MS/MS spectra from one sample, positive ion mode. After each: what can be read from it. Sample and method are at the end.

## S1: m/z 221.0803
> 123.0788 4,
> 124.0509 3,
> 149.0561 5,
> 150.0670 3,
> 160.0534 3,
> 161.0561 4,
> 163.0395 5,
> 164.0466 2,
> 177.0543 29 = C10H9O3+ (loss of C2H4O),
> 178.0617 35 = C10H10O3+•,
> 188.0515 3,
> 205.0480 11 = C11H9O4+ (loss of CH4),
> 206.0570 100 = C11H10O4+•,
> 207.0612 10,
> 221.0808 89 = precursor
ID: [M+H]+ of C12H12O4. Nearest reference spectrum Eugenitin, c1c(C)oc2cc(OC)c(C)c(O)c2c1=O; the fit is partial, so an isomer is as likely. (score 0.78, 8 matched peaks). It comes off at 281 s.

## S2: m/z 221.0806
> 105.0441 2,
> 131.0460 3,
> 135.0432 2,
> 149.0597 6 = C9H9O2+ (loss of C3H4O2),
> 150.0667 3,
> 159.0793 2,
> 160.0522 4,
> 161.0582 2 = C10H9O2+ (loss of C2H4O2),
> 164.0477 3,
> 177.0547 28 = C10H9O3+ (loss of C2H4O),
> 178.0616 47 = C10H10O3+•,
> 188.0474 5,
> 205.0496 14 = C11H9O4+ (loss of CH4),
> 206.0569 100 = C11H10O4+•,
> 207.0605 8,
> 221.0807 91 = precursor
ID: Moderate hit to Eugenitin, COc1cc2oc(C)cc(=O)c2c(O)c1C; C12H12O4 as [M+H]+. The formula is firmer than the structure. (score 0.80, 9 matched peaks). It comes off at 285 s.

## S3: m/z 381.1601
> 115.0536 18 = C9H7+,
> 120.0434 8 = C7H6NO+,
> 132.0441 26 = C8H6NO+,
> 144.0431 5 = C9H6NO+,
> 148.0391 8 = C8H6NO2+,
> 150.0538 5 = C8H8NO2+,
> 162.0545 7 = C9H8NO2+,
> 215.0857 6 = C17H11+ (loss of C8H10N2O2),
> 217.0877 13 = C16H11N+•,
> 218.0948 15 = C16H12N+ (loss of C9H9NO2),
> 219.1034 12 = C16H13N+•,
> 220.1096 5,
> 230.0954 11 = C17H12N+ (loss of C8H9NO2),
> 231.1022 14,
> 232.0795 7,
> 232.1113 100 = C17H14N+ (loss of C8H7NO2),
> 233.1151 16,
> 234.1260 8 = C17H16N+ (loss of C8H5NO2),
> 238.0848 5 = C15H12NO2+ (loss of C10H9N),
> 243.0978 9,
> 244.1109 85 = C18H14N+ (loss of C7H7NO2),
> 245.1130 18,
> 250.0867 4 = C16H12NO2+ (loss of C9H9N),
> 271.0865 21 = C18H11N2O+ (loss of C7H10O),
> 272.0927 23 = C18H12N2O+•,
> 273.0960 5,
> 285.1021 5 = C19H13N2O+ (loss of C6H8O),
> 290.1052 22 = C18H14N2O2+•,
> 291.1100 5,
> 335.1569 5,
> 345.1400 16,
> 346.1402 5,
> 348.1244 10 = C24H16N2O+•,
> 363.1498 63,
> 364.1526 14,
> 381.1631 5
ID: The ion is C25H21N2O2+. Estimated probability 0.91. It comes off at 297 s.

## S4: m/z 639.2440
> 123.0417 18,
> 123.0790 17,
> 259.0951 49 = C15H15O4+,
> 260.1036 22 = C15H16O4+•,
> 361.1442 16,
> 377.1435 16 = C16H25O10+,
> 389.1411 18 = C17H25O10+,
> 405.1338 20 = C24H21O6+,
> 421.1266 17,
> 423.1386 20,
> 431.1846 19,
> 441.1599 20,
> 445.1618 20,
> 445.1973 16,
> 459.1790 27,
> 463.2165 21,
> 473.1959 64 = C29H29O6+ (loss of C5H10O6),
> 477.1951 28,
> 483.1765 20,
> 491.2059 67 = C29H31O7+ (loss of C5H8O5),
> 492.2127 16,
> 495.1988 27 = C28H31O8+ (loss of C6H8O4),
> 501.1917 46,
> 509.2184 59,
> 519.2008 96 = C30H31O8+ (loss of C4H8O4),
> 520.2059 36,
> 537.2116 100 = C30H33O9+ (loss of C4H6O3),
> 538.2156 28,
> 551.2275 50 = C31H35O9+ (loss of C3H4O3),
> 552.2297 14,
> 555.2197 17 = C30H35O10+ (loss of C4H4O2),
> 561.2136 38,
> 579.2219 49 = C32H35O10+ (loss of C2H4O2),
> 580.2270 23,
> 597.2330 38 = C32H37O11+ (loss of C2H2O),
> 639.2390 41 = precursor
ID: [M+H]+ of C34H38O12; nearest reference CC(=O)OC1(C)C(=O)C2=COC3(C=C2C(=C2C(=O)C(C)(OC(C)=O)C(=O)C4=COC5(CCCC(C)O5)CC42)C1=O)CCCC(C)O3, or a close isomer. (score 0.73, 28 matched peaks). It comes off at 299 s.

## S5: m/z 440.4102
> 85.0643 4 = C5H9O+,
> 102.0909 10 = C5H12NO+,
> 123.1163 4 = C9H15+,
> 283.2632 67 = C18H35O2+ (loss of C9H19NO),
> 284.2667 15,
> 285.2733 2,
> 300.2897 17 = C18H38NO2+ (loss of C9H16O),
> 301.2921 3,
> 340.3215 100 = C21H42NO2+ (loss of C6H12O),
> 341.3246 25,
> 342.3272 3,
> 366.3385 2,
> 384.3474 2,
> 440.4105 54 = precursor
ID: Ion C27H54NO3+, likely [M+H]+ of C27H53NO3; structure open. Estimated probability 0.94. It comes off at 311 s.
Structure candidates for C27H53NO3 [M+H]+, most likely first: CCCCCCCCCCCCCCCC(=O)OCCN1C(C)(C)CC(O)CC1(C)C (in silico): 20%; other: 80%

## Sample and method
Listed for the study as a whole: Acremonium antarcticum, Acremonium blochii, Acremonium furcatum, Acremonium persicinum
MS platform: impact HD
Study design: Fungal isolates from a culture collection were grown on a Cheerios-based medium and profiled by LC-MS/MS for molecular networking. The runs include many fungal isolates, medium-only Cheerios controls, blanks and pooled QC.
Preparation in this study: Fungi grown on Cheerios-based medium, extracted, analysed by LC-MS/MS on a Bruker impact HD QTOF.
Method: LC-MS/MS, Bruker impact HD
Medium: Cheerios-based medium
Data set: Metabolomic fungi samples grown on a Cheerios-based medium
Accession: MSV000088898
